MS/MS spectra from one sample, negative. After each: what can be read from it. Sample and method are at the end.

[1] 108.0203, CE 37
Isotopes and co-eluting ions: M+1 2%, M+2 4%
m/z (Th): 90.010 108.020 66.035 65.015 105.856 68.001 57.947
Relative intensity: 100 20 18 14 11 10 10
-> Ion C4H2N3O-, likely [M-H]- of C4H3N3O; structure open. RT 1259 s.
Annotated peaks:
  108.020: C4H2N3O- precursor
  90.010: C4N3-
  68.001: C2N2O-•
  65.015: C3HN2-
Possible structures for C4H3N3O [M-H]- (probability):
  2-[amino(hydroxy)methylidene]propanedinitrile, N#CC(C#N)=C(N)O, p=0.20
  N#CCC(C#N)=NO (in silico), p=0.11
  2-[(hydroxyamino)methylidene]propanedinitrile, N#CC(C#N)=CNO, p=0.07
  not listed, p=0.62

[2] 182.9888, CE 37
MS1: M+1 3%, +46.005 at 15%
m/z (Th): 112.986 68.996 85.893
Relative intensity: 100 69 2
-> The ion is C3HF6O2-. RT 1246 s.
Annotated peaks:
  112.986: C2F3O2-
  68.996: CF3-

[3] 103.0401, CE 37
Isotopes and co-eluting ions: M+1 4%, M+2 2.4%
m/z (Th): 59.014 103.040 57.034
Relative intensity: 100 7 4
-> The ion is C4H7O3-. RT 1250 s.
Annotated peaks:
  103.040: C4H7O3- precursor
  59.014: C2H3O2-
  57.034: C3H5O-

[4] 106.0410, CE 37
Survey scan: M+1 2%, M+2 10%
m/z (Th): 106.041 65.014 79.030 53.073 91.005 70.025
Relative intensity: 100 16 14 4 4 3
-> Ion C5H4N3-, likely [M-H]- of C5H5N3; structure open. RT 1260 s.
Annotated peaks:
  106.041: C5H4N3- precursor
  79.030: C4H3N2-
  65.014: C3HN2-

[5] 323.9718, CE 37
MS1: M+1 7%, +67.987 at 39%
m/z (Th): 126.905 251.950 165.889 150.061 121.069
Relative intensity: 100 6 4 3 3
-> Unknown. RT 1258 s.

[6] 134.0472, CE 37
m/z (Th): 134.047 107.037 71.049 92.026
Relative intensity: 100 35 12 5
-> The ion is C5H4N5-. RT 1251 s.
Annotated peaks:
  134.047: C5H4N5- precursor
  107.037: C4H3N4-
  92.026: C4H2N3-

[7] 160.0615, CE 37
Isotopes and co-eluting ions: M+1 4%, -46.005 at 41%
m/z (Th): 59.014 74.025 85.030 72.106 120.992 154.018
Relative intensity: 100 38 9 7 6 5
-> The ion is C6H10NO4-. RT 1244 s.
Annotated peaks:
  85.030: C4H5O2-
  74.025: C2H4NO2-
  59.014: C2H3O2-

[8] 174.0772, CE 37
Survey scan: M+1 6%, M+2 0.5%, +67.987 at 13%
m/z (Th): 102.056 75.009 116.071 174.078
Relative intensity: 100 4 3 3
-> Ion C7H12NO4-, likely [M-H]- of C7H13NO4; structure open. RT 1254 s.
Annotated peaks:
  174.078: C7H12NO4- precursor
  102.056: C4H8NO2-

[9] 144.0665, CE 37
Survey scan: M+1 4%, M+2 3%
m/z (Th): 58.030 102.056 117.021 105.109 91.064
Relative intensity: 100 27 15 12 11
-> Ion C6H10NO3-, likely [M-H]- of C6H11NO3; structure open. RT 1262 s.
Annotated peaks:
  102.056: C4H8NO2-
  58.030: C2H4NO-
Possible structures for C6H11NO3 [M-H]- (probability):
  4-acetamidobutanoate, CC(=O)NCCCC(=O)O, p=0.31
  3-acetamidobutanoic acid, CC(=O)NC(C)CC(=O)O, p=0.12
  2-acetamidobutanoic acid, CCC(NC(C)=O)C(=O)O, p=0.06
  not listed, p=0.51

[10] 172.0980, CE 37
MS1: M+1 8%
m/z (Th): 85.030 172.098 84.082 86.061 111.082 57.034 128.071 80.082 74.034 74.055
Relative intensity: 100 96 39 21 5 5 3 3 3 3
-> The ion is C8H14NO3-. RT 1257 s.
Annotated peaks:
  172.098: C8H14NO3- precursor
  111.082: C7H11O-
  86.061: C4H8NO-
  85.030: C4H5O2-
  84.082: C5H10N-
  57.034: C3H5O-

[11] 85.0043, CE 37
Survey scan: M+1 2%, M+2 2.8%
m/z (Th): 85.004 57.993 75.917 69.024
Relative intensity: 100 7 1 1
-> Ion C2HN2O2-, likely [M-H]- of C2H2N2O2; structure open. RT 1264 s.
Annotated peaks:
  85.004: C2HN2O2- precursor
  57.993: CNO2-

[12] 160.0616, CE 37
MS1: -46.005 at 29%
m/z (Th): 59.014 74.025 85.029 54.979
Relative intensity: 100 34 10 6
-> The ion is C6H10NO4-. RT 1269 s.
Annotated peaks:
  85.029: C4H5O2-
  74.025: C2H4NO2-
  59.014: C2H3O2-

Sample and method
Species: Mus musculus
Instrument: Thermo Q Exactive Plus Orbitrap
Study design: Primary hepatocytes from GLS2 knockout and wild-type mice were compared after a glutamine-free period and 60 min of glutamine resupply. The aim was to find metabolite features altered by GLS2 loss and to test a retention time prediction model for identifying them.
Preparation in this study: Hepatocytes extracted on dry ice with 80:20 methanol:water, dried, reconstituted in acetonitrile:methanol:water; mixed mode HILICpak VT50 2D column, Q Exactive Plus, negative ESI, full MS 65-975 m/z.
Sample metadata: genotype: GLS2 knockout; material: primary hepatocytes; treatment: 5 mM glutamine resupply after glutamine-free medium; time: 60 min after glutamine
Data set: GLS2KO vs WT mouse hepatocytes
